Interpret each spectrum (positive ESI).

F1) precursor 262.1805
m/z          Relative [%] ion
58.065       3.00
91.054       100.00       C7H7+
120.081      3.92
121.084      4.57
127.075      6.70         C7H11O2+
170.118      14.56        C9H16NO2+ (loss of C7H8)
262.180      10.17        C16H24NO2+ (precursor)
What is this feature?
Ion formula C16H24NO2+; adduct and structure open. Estimated probability 0.99. Eluted at 3.1 min.

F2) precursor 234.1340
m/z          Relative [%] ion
57.070       9.05         C4H9+
67.054       8.83         C5H7+
72.044       22.44        C3H6NO+
85.065       7.53         C5H9O+
87.044       10.44        C4H7O2+
88.039       12.51        C3H6NO2+
90.055       10.13        C3H8NO2+
91.054       22.01        C7H7+
92.058       10.37
104.070      100.00       C4H10NO2+
105.070      4.55         C8H9+
110.848      3.39
124.076      9.99         C7H10NO+
130.089      3.57
184.097      5.32         C9H14NO3+ (loss of CH6O2)
Best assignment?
C10H20NO5+; most likely C10H19NO5 as [M+H]+. No structure assigned. Likely class: Carboxylic acids and derivatives. Estimated probability 0.98. Eluted at 3.0 min.
Ranked candidates for C10H19NO5 [M+H]+: Methyl pantothenate, COC(=O)CCNC(=O)C(O)C(C)(C)CO: 0.43 | none of these: 0.57

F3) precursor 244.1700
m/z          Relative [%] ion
58.065       3.15
79.054       2.27
81.070       7.23         C6H9+
91.054       100.00       C7H7+
109.065      90.53        C7H9O+
136.112      2.29
152.107      15.87        C9H14NO+ (loss of C7H8)
244.170      8.62         C16H22NO+ (precursor)
Annotation?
Ion formula C16H22NO+; adduct and structure open. Likely class: Benzene and substituted derivatives. Estimated probability 0.98. Eluted at 3.2 min.
Ranked candidates for C16H22NO [M]+: benzyl-dimethyl-[2-(5-methylfuran-2-yl)ethyl]azanium, Cc1ccc(CC[N+](C)(C)Cc2ccccc2)o1: 0.30 | benzyl-[3-(furan-2-yl)propyl]-dimethylazanium, C[N+](C)(CCCc1ccco1)Cc1ccccc1: 0.06 | none of these: 0.64

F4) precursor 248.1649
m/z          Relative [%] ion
55.934       4.33
58.065       4.68         C3H8N+
67.054       2.75
71.049       32.30        C4H7O+
73.945       6.77
91.054       100.00       C7H7+
91.955       3.29
105.935      4.16
113.060      10.52        C6H9O2+
134.096      9.58         C9H12N+
136.112      8.37         C9H14N+
149.961      10.86
156.102      7.30         C8H14NO2+ (loss of C7H8)
167.972      3.52
248.165      7.49         C15H22NO2+ (precursor)
Identity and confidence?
Ion formula C15H22NO2+; adduct and structure open. Estimated probability 0.99. Eluted at 3.2 min.

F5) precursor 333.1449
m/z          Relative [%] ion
148.039      13.85        C8H6NO2+
153.078      4.30
154.086      100.00       C8H12NO2+
283.108      2.68
301.120      11.30
What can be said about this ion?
C17H21N2O5+; most likely C17H20N2O5 as [M+H]+. No structure assigned. Estimated probability 0.86. Eluted at 3.0 min.

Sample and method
Organism: Escherichia coli
Mass spectrometer: Orbitrap ID-X
Study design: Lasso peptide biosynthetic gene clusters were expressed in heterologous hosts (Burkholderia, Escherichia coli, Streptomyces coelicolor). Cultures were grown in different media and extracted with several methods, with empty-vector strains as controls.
Sample: extract: butanol; method: Orbitrap ID-X LC-MS/MS
Project: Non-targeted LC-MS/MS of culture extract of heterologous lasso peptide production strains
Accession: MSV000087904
